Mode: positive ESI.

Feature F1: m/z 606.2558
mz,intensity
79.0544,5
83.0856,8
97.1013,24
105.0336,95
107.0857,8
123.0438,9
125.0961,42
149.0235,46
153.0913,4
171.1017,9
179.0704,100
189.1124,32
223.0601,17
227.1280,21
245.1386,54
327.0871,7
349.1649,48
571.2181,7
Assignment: Likely formula C30H36O12 ([M+NH4]+, ion C30H40NO12+). Elutes at 293 s.
Peak assignments: 571.2181: C30H35O11+ (H2O + NH3 lost); 349.1649: C19H25O6+; 327.0871: C18H15O6+; 245.1386: C12H21O5+; 227.1280: C12H19O4+; 223.0601: C11H11O5+; 189.1124: C9H17O4+; 179.0704: C10H11O3+; 171.1017: C9H15O3+; 153.0913: C9H13O2+; 149.0235: C8H5O3+; 125.0961: C8H13O+; 123.0438: C7H7O2+; 107.0857: C8H11+; 105.0336: C7H5O+; 97.1013: C7H13+; 83.0856: C6H11+; 79.0544: C6H7+

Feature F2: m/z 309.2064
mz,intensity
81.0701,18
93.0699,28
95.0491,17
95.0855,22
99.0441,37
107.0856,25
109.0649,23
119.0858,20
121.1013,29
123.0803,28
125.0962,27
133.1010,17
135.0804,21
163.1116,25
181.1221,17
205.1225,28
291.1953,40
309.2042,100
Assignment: Unassigned. Elutes at 240 s.

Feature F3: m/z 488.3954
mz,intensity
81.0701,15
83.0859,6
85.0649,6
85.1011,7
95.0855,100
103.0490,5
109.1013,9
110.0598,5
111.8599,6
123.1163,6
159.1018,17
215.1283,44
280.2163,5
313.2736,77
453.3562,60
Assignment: Composition C27H54NO6+; not identified further. Elutes at 481 s.
Peak assignments: 453.3562: C27H49O5+ (H2O + NH3 lost); 313.2736: C19H37O3+; 215.1283: C11H19O4+; 159.1018: C8H15O3+; 123.1163: C9H15+; 109.1013: C8H13+; 95.0855: C7H11+; 85.1011: C6H13+; 85.0649: C5H9O+; 83.0859: C6H11+; 81.0701: C6H9+

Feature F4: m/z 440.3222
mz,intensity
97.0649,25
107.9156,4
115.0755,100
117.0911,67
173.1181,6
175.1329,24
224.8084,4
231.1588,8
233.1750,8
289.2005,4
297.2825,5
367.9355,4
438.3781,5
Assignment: Likely formula C21H42O8 ([M+NH4]+, ion C21H46NO8+). Elutes at 246 s.
Peak assignments: 233.1750: C12H25O4+; 231.1588: C12H23O4+; 175.1329: C9H19O3+; 173.1181: C9H17O3+; 117.0911: C6H13O2+; 115.0755: C6H11O2+; 97.0649: C6H9O+
Ranked candidates for C21H42O8 [M+NH4]+: CC(O)COC(C)COC(C)COC(C)COC(C)COC(C)COCC1CO1 (in silico): 0.13; none of these: 0.87

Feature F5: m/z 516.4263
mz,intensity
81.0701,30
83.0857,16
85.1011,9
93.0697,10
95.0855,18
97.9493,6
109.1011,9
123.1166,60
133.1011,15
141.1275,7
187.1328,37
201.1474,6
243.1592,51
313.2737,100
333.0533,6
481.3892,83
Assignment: Composition C29H58NO6+; not identified further. Elutes at 492 s.
Peak assignments: 481.3892: C29H53O5+ (H2O + NH3 lost); 313.2737: C19H37O3+; 243.1592: C13H23O4+; 187.1328: C10H19O3+; 141.1275: C9H17O+; 133.1011: C10H13+; 123.1166: C9H15+; 109.1011: C8H13+; 95.0855: C7H11+; 93.0697: C7H9+; 85.1011: C6H13+; 83.0857: C6H11+; 81.0701: C6H9+

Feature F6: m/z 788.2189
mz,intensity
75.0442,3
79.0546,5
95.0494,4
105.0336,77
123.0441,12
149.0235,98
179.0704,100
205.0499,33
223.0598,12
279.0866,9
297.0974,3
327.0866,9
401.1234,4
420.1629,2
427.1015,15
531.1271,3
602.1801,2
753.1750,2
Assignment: Likely formula C40H34O16 ([M+NH4]+, ion C40H38NO16+). Elutes at 328 s.
Peak assignments: 427.1015: C22H19O9+; 401.1234: C21H21O8+; 327.0866: C18H15O6+; 279.0866: C14H15O6+; 223.0598: C11H11O5+; 205.0499: C11H9O4+; 179.0704: C10H11O3+; 149.0235: C8H5O3+; 123.0441: C7H7O2+; 105.0336: C7H5O+; 79.0546: C6H7+

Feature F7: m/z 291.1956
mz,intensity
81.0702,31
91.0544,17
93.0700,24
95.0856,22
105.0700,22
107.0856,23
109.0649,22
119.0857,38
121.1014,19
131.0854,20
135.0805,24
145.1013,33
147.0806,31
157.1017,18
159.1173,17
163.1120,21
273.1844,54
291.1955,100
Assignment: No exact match. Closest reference: Normethandrone, CC1(O)CCC2C3CCC4=CC(=O)CCC4C3CCC21C ([M+H]+ 289.2162), shifted by +1.9793 (+O -CH2). That gives C18H26O3 ([M+H]+). The scaffold is a hypothesis. Elutes at 275 s.
Peak assignments: 291.1955: precursor; 273.1844: C18H25O2+ (H2O lost); 163.1120: C11H15O+; 159.1173: C12H15+; 157.1017: C12H13+; 147.0806: C10H11O+; 145.1013: C11H13+; 135.0805: C9H11O+; 131.0854: C10H11+; 121.1014: C9H13+; 119.0857: C9H11+; 109.0649: C7H9O+; 107.0856: C8H11+; 105.0700: C8H9+; 95.0856: C7H11+; 93.0700: C7H9+; 91.0544: C7H7+; 81.0702: C6H9+

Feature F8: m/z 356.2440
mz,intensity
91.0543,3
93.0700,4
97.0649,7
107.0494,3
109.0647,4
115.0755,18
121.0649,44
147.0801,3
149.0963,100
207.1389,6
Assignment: Likely formula C19H30O5 ([M+NH4]+, ion C19H34NO5+). Elutes at 328 s.
Peak assignments: 207.1389: C13H19O2+; 149.0963: C10H13O+; 121.0649: C8H9O+; 115.0755: C6H11O2+; 109.0647: C7H9O+; 97.0649: C6H9O+

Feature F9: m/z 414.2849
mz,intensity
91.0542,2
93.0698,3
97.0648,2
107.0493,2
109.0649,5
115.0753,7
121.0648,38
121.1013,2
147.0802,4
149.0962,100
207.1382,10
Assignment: Ion formula probably C22H40NO6+. This ion alone may not settle the call. Elutes at 346 s.
Peak assignments: 207.1382: C13H19O2+; 149.0962: C10H13O+; 121.0648: C8H9O+; 115.0753: C6H11O2+; 109.0649: C7H9O+

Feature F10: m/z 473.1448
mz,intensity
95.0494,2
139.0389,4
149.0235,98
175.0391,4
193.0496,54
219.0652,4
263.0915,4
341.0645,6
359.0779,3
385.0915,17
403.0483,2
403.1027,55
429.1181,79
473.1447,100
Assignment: Ion formula probably C24H25O10+. Elutes at 302 s.
Peak assignments: 473.1447: precursor; 429.1181: C22H21O9+ (C2H4O lost); 403.1027: C20H19O9+ (C4H6O lost); 385.0915: C20H17O8+ (C4H8O2 lost); 341.0645: C18H13O7+; 263.0915: C14H15O5+; 219.0652: C12H11O4+; 193.0496: C10H9O4+; 175.0391: C10H7O3+; 149.0235: C8H5O3+

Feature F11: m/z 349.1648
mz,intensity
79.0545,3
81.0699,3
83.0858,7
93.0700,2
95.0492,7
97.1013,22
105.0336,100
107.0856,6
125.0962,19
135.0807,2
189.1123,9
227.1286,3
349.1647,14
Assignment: Composition C19H25O6+; not identified further. Elutes at 269 s.
Peak assignments: 349.1647: precursor; 189.1123: C9H17O4+; 125.0962: C8H13O+; 107.0856: C8H11+; 105.0336: C7H5O+; 97.1013: C7H13+; 95.0492: C6H7O+; 83.0858: C6H11+

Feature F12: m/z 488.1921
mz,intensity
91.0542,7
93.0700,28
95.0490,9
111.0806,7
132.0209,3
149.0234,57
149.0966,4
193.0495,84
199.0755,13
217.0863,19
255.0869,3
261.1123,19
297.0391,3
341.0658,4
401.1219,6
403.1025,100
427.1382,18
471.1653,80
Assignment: Likely formula C25H26O9 ([M+NH4]+, ion C25H30NO9+). Elutes at 349 s.
Peak assignments: 471.1653: C25H27O9+ (NH3 lost); 427.1382: C23H23O8+ (C2H7NO lost); 403.1025: C20H19O9+ (C5H11N lost); 401.1219: C21H21O8+ (C4H9NO lost); 341.0658: C18H13O7+; 261.1123: C15H17O4+; 217.0863: C13H13O3+; 199.0755: C13H11O2+; 193.0495: C10H9O4+; 149.0234: C8H5O3+; 111.0806: C7H11O+; 95.0490: C6H7O+; 93.0700: C7H9+; 91.0542: C7H7+
Ranked candidates for C25H26O9 [M+NH4]+: O=C1OCCCCCOC(=O)c2ccc(cc2)C(=O)OCCOCCOC(=O)c2ccc1cc2 (in silico): 0.14; none of these: 0.86

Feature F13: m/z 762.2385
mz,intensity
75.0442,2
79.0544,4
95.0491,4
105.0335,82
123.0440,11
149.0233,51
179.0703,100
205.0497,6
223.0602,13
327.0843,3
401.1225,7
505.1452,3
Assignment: Not annotated. Elutes at 319 s.

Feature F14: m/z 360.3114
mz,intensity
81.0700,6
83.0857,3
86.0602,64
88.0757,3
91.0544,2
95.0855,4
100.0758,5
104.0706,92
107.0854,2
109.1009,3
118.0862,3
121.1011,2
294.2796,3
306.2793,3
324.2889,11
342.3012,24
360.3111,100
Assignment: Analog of 3-hydroxyhexadecanoyl GABA (CCCCCCCCCCCCCC(O)CC(=O)NCCCC(=O)O); mass difference +2.0157, +H2. Formula C20H41NO4, [M+H]+. The formula is firmer than the structure. Elutes at 309 s.
Peak assignments: 360.3111: precursor; 342.3012: C20H40NO3+ (H2O lost); 324.2889: C20H38NO2+ (2 H2O lost); 121.1011: C9H13+; 109.1009: C8H13+; 107.0854: C8H11+; 104.0706: C4H10NO2+; 95.0855: C7H11+; 88.0757: C4H10NO+; 86.0602: C4H8NO+; 83.0857: C6H11+; 81.0700: C6H9+

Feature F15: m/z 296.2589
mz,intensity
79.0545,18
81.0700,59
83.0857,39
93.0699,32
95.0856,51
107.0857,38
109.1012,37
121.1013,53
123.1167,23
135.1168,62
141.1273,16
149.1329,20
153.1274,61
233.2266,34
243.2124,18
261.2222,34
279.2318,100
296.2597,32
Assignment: Composition C18H34NO2+; not identified further. Elutes at 353 s.
Peak assignments: 296.2597: precursor; 279.2318: C18H31O2+ (NH3 lost); 261.2222: C18H29O+ (H2O + NH3 lost); 233.2266: C17H29+ (CH5NO2 lost); 153.1274: C10H17O+; 149.1329: C11H17+; 141.1273: C9H17O+; 135.1168: C10H15+; 123.1167: C9H15+; 121.1013: C9H13+; 109.1012: C8H13+; 107.0857: C8H11+; 95.0856: C7H11+; 93.0699: C7H9+; 83.0857: C6H11+; 81.0700: C6H9+; 79.0545: C6H7+

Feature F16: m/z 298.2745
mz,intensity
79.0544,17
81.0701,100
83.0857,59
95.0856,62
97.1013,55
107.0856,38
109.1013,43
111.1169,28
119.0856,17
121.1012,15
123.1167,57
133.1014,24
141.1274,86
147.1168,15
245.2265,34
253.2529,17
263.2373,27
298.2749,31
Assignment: Composition C18H36NO2+; not identified further. Elutes at 366 s.
Peak assignments: 298.2749: precursor; 263.2373: C18H31O+ (H2O + NH3 lost); 253.2529: C17H33O+ (CH3NO lost); 245.2265: C18H29+ (2 H2O + NH3 lost); 147.1168: C11H15+; 141.1274: C9H17O+; 133.1014: C10H13+; 123.1167: C9H15+; 121.1012: C9H13+; 119.0856: C9H11+; 111.1169: C8H15+; 109.1013: C8H13+; 107.0856: C8H11+; 97.1013: C7H13+; 95.0856: C7H11+; 83.0857: C6H11+; 81.0701: C6H9+; 79.0544: C6H7+

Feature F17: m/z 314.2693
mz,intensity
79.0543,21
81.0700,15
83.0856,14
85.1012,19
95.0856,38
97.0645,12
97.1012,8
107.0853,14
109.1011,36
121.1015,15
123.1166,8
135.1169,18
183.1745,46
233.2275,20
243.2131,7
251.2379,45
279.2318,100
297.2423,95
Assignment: Composition C18H36NO3+; not identified further. Elutes at 407 s.
Peak assignments: 297.2423: C18H33O3+ (NH3 lost); 279.2318: C18H31O2+ (H2O + NH3 lost); 251.2379: C17H31O+ (CH5NO2 lost); 233.2275: C17H29+ (CH7NO3 lost); 183.1745: C12H23O+; 135.1169: C10H15+; 123.1166: C9H15+; 121.1015: C9H13+; 109.1011: C8H13+; 107.0853: C8H11+; 97.1012: C7H13+; 97.0645: C6H9O+; 95.0856: C7H11+; 85.1012: C6H13+; 83.0856: C6H11+; 81.0700: C6H9+; 79.0543: C6H7+

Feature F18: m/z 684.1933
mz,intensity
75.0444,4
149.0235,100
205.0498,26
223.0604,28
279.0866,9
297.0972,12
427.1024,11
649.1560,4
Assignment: Likely formula C33H30O15 ([M+NH4]+, ion C33H34NO15+). Elutes at 263 s.
Peak assignments: 649.1560: C33H29O14+ (H2O + NH3 lost); 427.1024: C22H19O9+; 297.0972: C14H17O7+; 279.0866: C14H15O6+; 223.0604: C11H11O5+; 205.0498: C11H9O4+; 149.0235: C8H5O3+; 75.0444: C3H7O2+
Ranked candidates for C33H30O15 [M+NH4]+: O=C(O)c1ccccc1C(=O)OCC(O)COC(=O)c1ccccc1C(=O)OCC(O)COC(=O)c1ccccc1C(=O)OCC1CO1 (in silico): 0.15; none of these: 0.85

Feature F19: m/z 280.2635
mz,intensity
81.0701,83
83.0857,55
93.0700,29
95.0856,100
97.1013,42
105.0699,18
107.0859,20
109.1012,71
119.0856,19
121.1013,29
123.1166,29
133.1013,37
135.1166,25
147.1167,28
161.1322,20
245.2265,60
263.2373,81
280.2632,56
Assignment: Composition C18H34NO+; not identified further. Likely class: Fatty Acyls. Elutes at 362 s.
Peak assignments: 280.2632: precursor; 263.2373: C18H31O+ (NH3 lost); 245.2265: C18H29+ (H2O + NH3 lost); 147.1167: C11H15+; 135.1166: C10H15+; 133.1013: C10H13+; 123.1166: C9H15+; 121.1013: C9H13+; 119.0856: C9H11+; 109.1012: C8H13+; 107.0859: C8H11+; 105.0699: C8H9+; 97.1013: C7H13+; 95.0856: C7H11+; 93.0700: C7H9+; 83.0857: C6H11+; 81.0701: C6H9+

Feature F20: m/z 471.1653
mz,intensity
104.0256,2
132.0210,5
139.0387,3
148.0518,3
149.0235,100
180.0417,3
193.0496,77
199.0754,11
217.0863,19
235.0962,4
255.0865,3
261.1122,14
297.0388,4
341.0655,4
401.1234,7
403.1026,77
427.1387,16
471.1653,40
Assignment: Ion formula probably C25H27O9+. Elutes at 350 s.
Peak assignments: 471.1653: precursor; 427.1387: C23H23O8+ (C2H4O lost); 403.1026: C20H19O9+ (C5H8 lost); 401.1234: C21H21O8+ (C4H6O lost); 341.0655: C18H13O7+; 297.0388: C16H9O6+; 261.1122: C15H17O4+; 217.0863: C13H13O3+; 199.0754: C13H11O2+; 193.0496: C10H9O4+; 149.0235: C8H5O3+

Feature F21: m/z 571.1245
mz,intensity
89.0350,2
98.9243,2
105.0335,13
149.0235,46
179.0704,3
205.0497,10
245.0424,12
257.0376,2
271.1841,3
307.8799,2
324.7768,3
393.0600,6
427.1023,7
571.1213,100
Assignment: No confident match or formula. Elutes at 327 s.

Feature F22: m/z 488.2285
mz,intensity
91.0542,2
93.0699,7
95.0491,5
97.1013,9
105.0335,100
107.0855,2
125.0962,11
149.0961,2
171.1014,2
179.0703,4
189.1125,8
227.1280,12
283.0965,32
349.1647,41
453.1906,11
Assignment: Ion formula probably C26H34NO8+. Elutes at 354 s.
Peak assignments: 453.1906: C26H29O7+ (H2O + NH3 lost); 349.1647: C19H25O6+; 283.0965: C17H15O4+; 227.1280: C12H19O4+; 189.1125: C9H17O4+; 179.0703: C10H11O3+; 125.0962: C8H13O+; 105.0335: C7H5O+; 97.1013: C7H13+; 95.0491: C6H7O+; 93.0699: C7H9+
Ranked candidates for C26H30O8 [M+NH4]+: CC1(C)OCC(C2OC(C)(C)OC2C(COC(=O)c2ccccc2)OC(=O)c2ccccc2)O1: 0.05; CC1(C)OC(COC(=O)c2ccccc2)C2OC(C)(C)OC(COC(=O)c3ccccc3)C2O1: 0.04; CC1(C)OCC(C(OC(=O)c2ccccc2)C2OC(C)(C)OC2COC(=O)c2ccccc2)O1: 0.04; none of these: 0.87

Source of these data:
Study organism: Homo sapiens
Acquired on: Q Exactive
Sample: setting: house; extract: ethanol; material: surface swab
Title: Homechem LCMS data
Tags: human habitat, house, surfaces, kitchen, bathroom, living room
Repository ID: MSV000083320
